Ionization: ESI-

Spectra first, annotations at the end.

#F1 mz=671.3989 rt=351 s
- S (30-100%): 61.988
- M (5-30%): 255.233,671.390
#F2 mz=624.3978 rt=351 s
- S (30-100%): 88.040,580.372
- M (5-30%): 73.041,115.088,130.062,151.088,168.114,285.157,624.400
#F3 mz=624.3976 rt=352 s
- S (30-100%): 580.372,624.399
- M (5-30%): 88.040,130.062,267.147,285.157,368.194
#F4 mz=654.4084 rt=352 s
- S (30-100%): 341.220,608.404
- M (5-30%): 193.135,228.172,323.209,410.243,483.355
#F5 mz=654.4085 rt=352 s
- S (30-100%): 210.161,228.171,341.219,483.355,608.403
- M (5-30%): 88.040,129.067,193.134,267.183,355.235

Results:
F1 (671.3989): Not annotated.
F2 (624.3978): Ion C31H54N5O8-, likely [M-H]- of C31H55N5O8; structure open. Class: Peptidomimetics.
Assigned peaks: m/z 73.041 C2H5N2O- | m/z 88.040 C3H6NO2- | m/z 115.088 C5H11N2O- | m/z 130.062 C4H8N3O2- | m/z 151.088 C8H11N2O- | m/z 168.114 C8H14N3O- | m/z 285.157 C12H21N4O4- | m/z 580.372 C29H50N5O7- (C2H4O lost) | m/z 624.400 precursor
F3 (624.3976): Ion C31H54N5O8-, likely [M-H]- of C31H55N5O8; structure open. Class: Peptidomimetics.
Assigned peaks: m/z 88.040 C3H6NO2- | m/z 130.062 C4H8N3O2- | m/z 267.147 C12H19N4O3- | m/z 285.157 C12H21N4O4- | m/z 368.194 C16H26N5O5- | m/z 580.372 C29H50N5O7- (C2H4O lost) | m/z 624.399 precursor
F4 (654.4084): The ion is C32H56N5O9-. Class: Peptidomimetics.
Assigned peaks: m/z 193.135 C11H17N2O- | m/z 228.172 C11H22N3O2- | m/z 323.209 C16H27N4O3- | m/z 341.220 C16H29N4O4- | m/z 608.404 C31H54N5O7- (CH2O2 lost)
F5 (654.4085): The ion is C32H56N5O9-. Class: Peptidomimetics.
Assigned peaks: m/z 88.040 C3H6NO2- | m/z 129.067 C5H9N2O2- | m/z 193.134 C11H17N2O- | m/z 210.161 C11H20N3O- | m/z 228.171 C11H22N3O2- | m/z 267.183 C13H23N4O2- | m/z 608.403 C31H54N5O7- (CH2O2 lost)
